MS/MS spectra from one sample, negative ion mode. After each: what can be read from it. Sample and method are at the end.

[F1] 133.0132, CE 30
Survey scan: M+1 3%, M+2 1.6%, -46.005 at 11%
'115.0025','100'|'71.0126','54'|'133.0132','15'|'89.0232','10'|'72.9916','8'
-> The ion is C4H5O5-. Retention time: 14.2 min.
Annotated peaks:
71.0126 C3H3O2- loss of CH2O3
72.9916 C2HO3- loss of C2H4O2
89.0232 C3H5O3- loss of CO2
115.0025 C4H3O4- loss of H2O
133.0132 C4H5O5- (precursor)

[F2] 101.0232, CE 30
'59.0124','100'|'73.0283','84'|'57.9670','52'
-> The ion is C4H5O3-. Retention time: 14.4 min.
Annotated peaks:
59.0124 C2H3O2- loss of C2H2O
73.0283 C3H5O2- loss of CO

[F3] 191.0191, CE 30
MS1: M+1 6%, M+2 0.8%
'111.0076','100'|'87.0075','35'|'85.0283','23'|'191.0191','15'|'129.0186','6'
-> Neutral formula C6H8O7 ([M-H]-); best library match Citric acid, SMILES O=C(O)CC(O)(CC(=O)O)C(=O)O. Belongs to Carboxylic acids and derivatives. Retention time: 14.2 min.
Annotated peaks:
85.0283 C4H5O2- loss of C2H2O5
87.0075 C3H3O3- loss of C3H4O4
111.0076 C5H3O3- loss of CH4O4
129.0186 C5H5O4- loss of CH2O3
191.0191 C6H7O7- (precursor)

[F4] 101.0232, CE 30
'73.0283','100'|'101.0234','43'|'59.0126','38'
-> The ion is C4H5O3-. Retention time: 14.3 min.
Annotated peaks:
59.0126 C2H3O2- loss of C2H2O
73.0283 C3H5O2- loss of CO
101.0234 C4H5O3- (precursor)

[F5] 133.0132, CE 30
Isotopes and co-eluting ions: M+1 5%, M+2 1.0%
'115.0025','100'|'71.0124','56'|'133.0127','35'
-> The ion is C4H5O5-. Retention time: 14.1 min.
Annotated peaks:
71.0124 C3H3O2- loss of CH2O3
115.0025 C4H3O4- loss of H2O
133.0127 C4H5O5- (precursor)

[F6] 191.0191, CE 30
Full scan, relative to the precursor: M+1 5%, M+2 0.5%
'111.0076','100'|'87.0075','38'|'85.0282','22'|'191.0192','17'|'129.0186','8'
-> Neutral formula C6H8O7 ([M-H]-); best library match Citric acid, SMILES O=C(O)CC(O)(CC(=O)O)C(=O)O. (Organic acids and derivatives / Carboxylic acids and derivatives). Retention time: 14.1 min.
Annotated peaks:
85.0282 C4H5O2- loss of C2H2O5
87.0075 C3H3O3- loss of C3H4O4
111.0076 C5H3O3- loss of CH4O4
129.0186 C5H5O4- loss of CH2O3
191.0192 C6H7O7- (precursor)

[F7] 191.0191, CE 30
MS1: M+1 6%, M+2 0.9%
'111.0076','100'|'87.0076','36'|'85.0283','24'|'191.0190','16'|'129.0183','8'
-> Level 2: Citric acid | C6H8O7 | [M-H]- | O=C(O)CC(O)(CC(=O)O)C(=O)O. Class: Organic acids and derivatives > Carboxylic acids and derivatives. Retention time: 14.3 min.
Annotated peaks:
85.0283 C4H5O2- loss of C2H2O5
87.0076 C3H3O3- loss of C3H4O4
111.0076 C5H3O3- loss of CH4O4
129.0183 C5H5O4- loss of CH2O3
191.0190 C6H7O7- (precursor)

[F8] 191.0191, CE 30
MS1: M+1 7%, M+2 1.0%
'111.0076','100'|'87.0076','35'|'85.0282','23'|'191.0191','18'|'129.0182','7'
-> Citric acid, C6H8O7, [M-H]-, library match (level 2). SMILES O=C(O)CC(O)(CC(=O)O)C(=O)O. Retention time: 14.3 min.
Annotated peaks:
85.0282 C4H5O2- loss of C2H2O5
87.0076 C3H3O3- loss of C3H4O4
111.0076 C5H3O3- loss of CH4O4
129.0182 C5H5O4- loss of CH2O3
191.0191 C6H7O7- (precursor)

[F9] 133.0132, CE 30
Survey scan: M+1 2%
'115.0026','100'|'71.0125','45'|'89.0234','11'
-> The ion is C4H5O5-. Retention time: 14.3 min.
Annotated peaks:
71.0125 C3H3O2- loss of CH2O3
89.0234 C3H5O3- loss of CO2
115.0026 C4H3O4- loss of H2O

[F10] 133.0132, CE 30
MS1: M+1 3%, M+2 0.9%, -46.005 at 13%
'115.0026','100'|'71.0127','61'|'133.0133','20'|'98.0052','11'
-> The ion is C4H5O5-. Retention time: 14.1 min.
Annotated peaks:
71.0127 C3H3O2- loss of CH2O3
115.0026 C4H3O4- loss of H2O
133.0133 C4H5O5- (precursor)

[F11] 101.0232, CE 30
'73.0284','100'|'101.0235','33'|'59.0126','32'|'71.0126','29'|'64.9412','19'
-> The ion is C4H5O3-. Retention time: 14.0 min.
Annotated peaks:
59.0126 C2H3O2- loss of C2H2O
71.0126 C3H3O2- loss of CH2O
73.0284 C3H5O2- loss of CO
101.0235 C4H5O3- (precursor)

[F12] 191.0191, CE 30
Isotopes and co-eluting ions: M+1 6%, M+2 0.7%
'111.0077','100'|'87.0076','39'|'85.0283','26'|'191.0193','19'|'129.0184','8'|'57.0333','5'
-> [M-H]- of Citric acid (C6H8O7); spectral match. O=C(O)CC(O)(CC(=O)O)C(=O)O. Retention time: 14.1 min.
Annotated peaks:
57.0333 C3H5O- loss of C3H2O6
85.0283 C4H5O2- loss of C2H2O5
87.0076 C3H3O3- loss of C3H4O4
111.0077 C5H3O3- loss of CH4O4
129.0184 C5H5O4- loss of CH2O3
191.0193 C6H7O7- (precursor)

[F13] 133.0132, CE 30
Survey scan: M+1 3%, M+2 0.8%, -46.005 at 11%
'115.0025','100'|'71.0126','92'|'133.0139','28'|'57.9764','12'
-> The ion is C4H5O5-. Retention time: 14.3 min.
Annotated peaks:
71.0126 C3H3O2- loss of CH2O3
115.0025 C4H3O4- loss of H2O
133.0139 C4H5O5- (precursor)

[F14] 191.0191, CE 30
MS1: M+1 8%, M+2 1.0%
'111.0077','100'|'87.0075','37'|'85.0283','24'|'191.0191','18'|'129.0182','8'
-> [M-H]-, C6H8O7, O=C(O)CC(O)(CC(=O)O)C(=O)O, Citric acid [level 2]. Compound class: Carboxylic acids and derivatives. Retention time: 14.0 min.
Annotated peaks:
85.0283 C4H5O2- loss of C2H2O5
87.0075 C3H3O3- loss of C3H4O4
111.0077 C5H3O3- loss of CH4O4
129.0182 C5H5O4- loss of CH2O3
191.0191 C6H7O7- (precursor)

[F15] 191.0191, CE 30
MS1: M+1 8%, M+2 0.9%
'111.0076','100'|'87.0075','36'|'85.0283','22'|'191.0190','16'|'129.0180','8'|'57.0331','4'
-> C6H8O7, seen as [M-H]-. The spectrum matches Citric acid, O=C(O)CC(O)(CC(=O)O)C(=O)O (MSI level 2). Class: Organic acids and derivatives > Carboxylic acids and derivatives. Retention time: 14.0 min.
Annotated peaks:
57.0331 C3H5O- loss of C3H2O6
85.0283 C4H5O2- loss of C2H2O5
87.0075 C3H3O3- loss of C3H4O4
111.0076 C5H3O3- loss of CH4O4
129.0180 C5H5O4- loss of CH2O3
191.0190 C6H7O7- (precursor)

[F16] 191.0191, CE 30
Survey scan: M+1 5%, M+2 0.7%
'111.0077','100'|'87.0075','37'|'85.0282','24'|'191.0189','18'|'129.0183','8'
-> Citric acid, C6H8O7, [M-H]-, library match (level 2). SMILES OC(=O)CC(O)(CC(=O)O)C(=O)O. (Organic acids and derivatives / Carboxylic acids and derivatives). Retention time: 14.2 min.
Annotated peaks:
85.0282 C4H5O2- loss of C2H2O5
87.0075 C3H3O3- loss of C3H4O4
111.0077 C5H3O3- loss of CH4O4
129.0183 C5H5O4- loss of CH2O3
191.0189 C6H7O7- (precursor)

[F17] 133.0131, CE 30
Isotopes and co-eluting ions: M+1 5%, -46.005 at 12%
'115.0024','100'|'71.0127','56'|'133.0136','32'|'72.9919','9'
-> The ion is C4H5O5-. Retention time: 14.4 min.
Annotated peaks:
71.0127 C3H3O2- loss of CH2O3
72.9919 C2HO3- loss of C2H4O2
115.0024 C4H3O4- loss of H2O
133.0136 C4H5O5- (precursor)

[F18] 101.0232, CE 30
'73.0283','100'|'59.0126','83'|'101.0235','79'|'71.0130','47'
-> The ion is C4H5O3-. Retention time: 14.1 min.
Annotated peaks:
59.0126 C2H3O2- loss of C2H2O
71.0130 C3H3O2- loss of CH2O
73.0283 C3H5O2- loss of CO
101.0235 C4H5O3- (precursor)

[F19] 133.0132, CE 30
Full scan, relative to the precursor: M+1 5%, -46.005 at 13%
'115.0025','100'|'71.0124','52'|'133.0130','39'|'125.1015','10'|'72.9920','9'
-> The ion is C4H5O5-. Retention time: 14.0 min.
Annotated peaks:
71.0124 C3H3O2- loss of CH2O3
72.9920 C2HO3- loss of C2H4O2
115.0025 C4H3O4- loss of H2O
133.0130 C4H5O5- (precursor)

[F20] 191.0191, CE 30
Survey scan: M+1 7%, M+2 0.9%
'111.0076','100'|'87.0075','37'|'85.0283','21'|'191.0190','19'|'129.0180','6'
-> [M-H]-, C6H8O7, OC(=O)C(O)(CC(=O)O)CC(=O)O, Citric acid [level 2]. Retention time: 14.4 min.
Annotated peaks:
85.0283 C4H5O2- loss of C2H2O5
87.0075 C3H3O3- loss of C3H4O4
111.0076 C5H3O3- loss of CH4O4
129.0180 C5H5O4- loss of CH2O3
191.0190 C6H7O7- (precursor)

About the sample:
Species: Arabidopsis thaliana
Acquired on: Thermo Q Exactive HF hybrid Orbitrap
Preparation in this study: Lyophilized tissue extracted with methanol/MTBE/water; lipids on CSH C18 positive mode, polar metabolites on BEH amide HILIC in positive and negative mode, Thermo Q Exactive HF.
Method: HILIC amide, negative mode
Material: plant tissue
Project: Arabidopsis Nit1 knockout metabolomics
